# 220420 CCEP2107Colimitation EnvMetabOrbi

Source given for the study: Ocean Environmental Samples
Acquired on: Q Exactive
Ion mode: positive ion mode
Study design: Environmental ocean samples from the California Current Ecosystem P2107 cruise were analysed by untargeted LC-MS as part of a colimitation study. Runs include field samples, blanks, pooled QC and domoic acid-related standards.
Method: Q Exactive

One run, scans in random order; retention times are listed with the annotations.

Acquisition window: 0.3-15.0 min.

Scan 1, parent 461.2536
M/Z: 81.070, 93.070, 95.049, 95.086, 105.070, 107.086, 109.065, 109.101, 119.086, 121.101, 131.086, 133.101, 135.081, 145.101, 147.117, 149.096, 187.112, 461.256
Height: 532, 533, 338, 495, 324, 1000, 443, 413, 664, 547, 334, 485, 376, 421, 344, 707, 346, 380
ion: C6H9+, C7H9+, C6H7O+, C7H11+, C8H9+, C8H11+, C7H9O+, C8H13+, C9H11+, C9H13+, C10H11+, C10H13+, C9H11O+, C11H13+, C11H15+, C10H13O+, C13H15O+, C26H37O7+ precursor
Scan 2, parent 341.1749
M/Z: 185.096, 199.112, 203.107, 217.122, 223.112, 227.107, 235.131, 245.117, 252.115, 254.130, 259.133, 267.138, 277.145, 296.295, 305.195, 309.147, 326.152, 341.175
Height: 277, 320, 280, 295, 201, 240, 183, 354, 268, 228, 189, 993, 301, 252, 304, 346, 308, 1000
ion: C13H13O+ (loss of C8H12O3), C14H15O+ (loss of C7H10O3), C13H15O2+ (loss of C8H10O2), C14H17O2+ (loss of C7H8O2), C16H15O+ (loss of C5H10O3), C15H15O2+ (loss of C6H10O2), -, C15H17O3+ (loss of C6H8O), C17H16O2+•, C17H18O2+•, C16H19O3+ (loss of C5H6O), C18H19O2+ (loss of C3H6O2), -, -, -, -, C20H22O4+•, C21H25O4+ precursor
Scan 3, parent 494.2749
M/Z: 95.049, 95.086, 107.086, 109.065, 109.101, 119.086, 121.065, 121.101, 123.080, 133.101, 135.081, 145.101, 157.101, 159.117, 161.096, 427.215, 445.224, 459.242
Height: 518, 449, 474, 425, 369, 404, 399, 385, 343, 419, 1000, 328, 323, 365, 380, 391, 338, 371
ion: C6H7O+, C7H11+, C8H11+, C7H9O+, C8H13+, C9H11+, C8H9O+, C9H13+, C8H11O+, C10H13+, C9H11O+, C11H13+, C12H13+, C12H15+, C11H13O+, -, C25H33O7+ (loss of CH7NO), -
Scan 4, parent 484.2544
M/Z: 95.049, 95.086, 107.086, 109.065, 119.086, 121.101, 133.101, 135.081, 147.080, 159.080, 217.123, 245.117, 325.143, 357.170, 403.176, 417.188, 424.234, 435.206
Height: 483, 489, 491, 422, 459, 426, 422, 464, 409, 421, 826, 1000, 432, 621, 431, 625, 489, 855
ion: C6H7O+, C7H11+, C8H11+, C7H9O+, C9H11+, C9H13+, C10H13+, C9H11O+, C10H11O+, C11H11O+, C14H17O2+, C15H17O3+, -, C21H25O5+ (loss of C3H13NO4), C22H27O7+ (loss of C2H11NO2), -, C22H34NO7+ (loss of C2H4O2), -
Scan 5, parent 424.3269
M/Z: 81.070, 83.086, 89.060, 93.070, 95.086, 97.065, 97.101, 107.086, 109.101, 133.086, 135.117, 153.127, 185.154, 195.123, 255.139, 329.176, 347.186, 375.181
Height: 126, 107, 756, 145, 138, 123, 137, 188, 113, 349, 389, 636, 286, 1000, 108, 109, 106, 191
ion: C6H9+, C6H11+, C4H9O2+, C7H9+, C7H11+, C6H9O+, C7H13+, C8H11+, C8H13+, C6H13O3+, C10H15+, C10H17O+, C11H21O2+, C8H19O5+, -, -, -, -
Scan 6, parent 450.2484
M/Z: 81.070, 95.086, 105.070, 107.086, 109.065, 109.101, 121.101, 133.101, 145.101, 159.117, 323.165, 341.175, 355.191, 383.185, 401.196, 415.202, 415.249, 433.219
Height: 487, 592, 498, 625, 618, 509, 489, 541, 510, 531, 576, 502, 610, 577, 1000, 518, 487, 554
ion: C6H9+, C7H11+, C8H9+, C8H11+, C7H9O+, C8H13+, C9H13+, C10H13+, C11H13+, C12H15+, C21H23O3+ (loss of C3H13NO4), C21H25O4+ (loss of C3H11NO3), C22H27O4+ (loss of C2H9NO3), C23H27O5+ (loss of CH9NO2), C23H29O6+ (loss of CH7NO), -, -, -
Scan 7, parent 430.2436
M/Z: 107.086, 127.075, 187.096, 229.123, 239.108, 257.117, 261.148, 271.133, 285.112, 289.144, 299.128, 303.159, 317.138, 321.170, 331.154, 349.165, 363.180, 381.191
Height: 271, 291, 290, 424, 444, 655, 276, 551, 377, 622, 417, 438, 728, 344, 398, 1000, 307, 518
ion: C8H11+, C7H11O2+, C9H15O4+, C15H17O2+, -, -, -, -, -, -, C18H19O4+ (loss of C3H17NO4), C18H23O4+ (loss of C3H13NO4), C18H21O5+ (loss of C3H15NO3), C18H25O5+ (loss of C3H11NO3), C19H23O5+ (loss of C2H13NO3), C19H25O6+ (loss of C2H11NO2), C20H27O6+ (loss of CH9NO2), C20H29O7+ (loss of CH7NO)
Scan 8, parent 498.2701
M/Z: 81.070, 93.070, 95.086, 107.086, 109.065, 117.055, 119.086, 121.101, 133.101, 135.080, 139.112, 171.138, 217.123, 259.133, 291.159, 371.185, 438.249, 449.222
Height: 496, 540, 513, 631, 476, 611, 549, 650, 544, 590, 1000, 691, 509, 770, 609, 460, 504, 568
ion: C6H9+, C7H9+, C7H11+, C8H11+, C7H9O+, C5H9O3+, C9H11+, C9H13+, C10H13+, C9H11O+, C9H15O+, C10H19O2+, C14H17O2+, C16H19O3+, C17H23O4+, C22H27O5+ (loss of C3H13NO4), C23H36NO7+ (loss of C2H4O2), -
Scan 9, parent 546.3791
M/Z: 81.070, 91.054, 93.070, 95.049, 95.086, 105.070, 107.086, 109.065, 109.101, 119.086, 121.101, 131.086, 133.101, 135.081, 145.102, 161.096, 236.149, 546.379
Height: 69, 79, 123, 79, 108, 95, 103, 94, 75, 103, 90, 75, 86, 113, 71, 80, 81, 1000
ion: C6H9+, C7H7+, C7H9+, C6H7O+, C7H11+, C8H9+, C8H11+, C7H9O+, C8H13+, C9H11+, C9H13+, C10H11+, C10H13+, C9H11O+, C11H13+, C11H13O+, C10H22NO5+, C32H52NO6+ precursor
Scan 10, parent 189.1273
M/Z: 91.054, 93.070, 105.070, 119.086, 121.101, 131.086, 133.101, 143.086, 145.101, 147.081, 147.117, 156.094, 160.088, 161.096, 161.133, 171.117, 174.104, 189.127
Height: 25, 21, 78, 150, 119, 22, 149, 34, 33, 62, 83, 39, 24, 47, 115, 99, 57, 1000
ion: C7H7+ (loss of C6H10O), C7H9+ (loss of C6H8O), C8H9+ (loss of C5H8O), C9H11+ (loss of C4H6O), C9H13+ (loss of C4H4O), C10H11+ (loss of C3H6O), C10H13+ (loss of C3H4O), C11H11+ (loss of C2H6O), C11H13+ (loss of C2H4O), C10H11O+ (loss of C3H6), C11H15+ (loss of C2H2O), C12H12+•, C11H12O+•, C11H13O+ (loss of C2H4), C12H17+ (loss of CO), C13H15+ (loss of H2O), C12H14O+•, C13H17O+ precursor
Scan 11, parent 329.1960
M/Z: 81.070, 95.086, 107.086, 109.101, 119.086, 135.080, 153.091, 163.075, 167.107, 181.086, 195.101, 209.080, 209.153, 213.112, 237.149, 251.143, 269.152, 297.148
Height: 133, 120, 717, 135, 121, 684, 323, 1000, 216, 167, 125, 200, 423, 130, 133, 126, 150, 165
ion: C6H9+, C7H11+, C8H11+, C8H13+, C9H11+, C9H11O+ (loss of C8H18O5), C9H13O2+ (loss of C8H16O4), C10H11O2+ (loss of C7H18O4), C10H15O2+ (loss of C7H14O4), C10H13O3+ (loss of C7H16O3), C11H15O3+ (loss of C6H14O3), -, C13H21O2+ (loss of C4H8O4), C11H17O4+ (loss of C6H12O2), C14H21O3+ (loss of C3H8O3), -, -, -

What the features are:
1 (461.2536): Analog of Atranone B (COC1=C(C(C)C)C2CC=C(C)C3OC(C)(O)C4C(=O)OC(=C(C)CCC2(C)OC1=O)C34); mass difference +14.0157, +CH2. Likely C26H36O7, observed as [M+H]+. Treat the relationship as a lead only. Retention time: 9.7 min.
2 (341.1749): Composition C21H25O4+; not identified further. Retention time: 9.8 min.
3 (494.2749): Likely formula C26H36O8 ([M+NH4]+, ion C26H40NO8+). Retention time: 9.5 min.
4 (484.2544): Composition C24H38NO9+; not identified further. Retention time: 9.4 min.
5 (424.3269): Likely formula C21H42O7 ([M+NH4]+, ion C21H46NO7+). Retention time: 9.7 min.
6 (450.2484): Likely formula C24H32O7 ([M+NH4]+, ion C24H36NO7+). Retention time: 9.7 min.
Ranked candidates for C24H32O7 [M+NH4]+: Chrolactomycin, C=C1C(=O)C2(OC)C(=O)OC34CC(C)C(C(=O)O)=CC3CCCC(C)CC(C)C1OC24 (39%); COCC1(C)CC(C(=O)OC)C2(C)CCC3C(=O)OC(c4ccoc4)CC3(C)C2C1=O (7%); COC1=CC(C)C2CC3OC(=O)CC4C(C)=C(OC)C(=O)C(C34C)C2(C)C1OC(C)=O (4%); other (50%)
7 (430.2436): Likely formula C21H32O8 ([M+NH4]+, ion C21H36NO8+). Retention time: 9.4 min.
8 (498.2701): Composition C25H40NO9+; not identified further. Retention time: 9.6 min.
9 (546.3791): Composition C32H52NO6+; not identified further. Retention time: 9.8 min.
10 (189.1273): Composition C13H17O+; not identified further. Retention time: 9.2 min.
11 (329.1960): Likely formula C17H28O6 ([M+H]+, ion C17H29O6+). Retention time: 10.2 min.
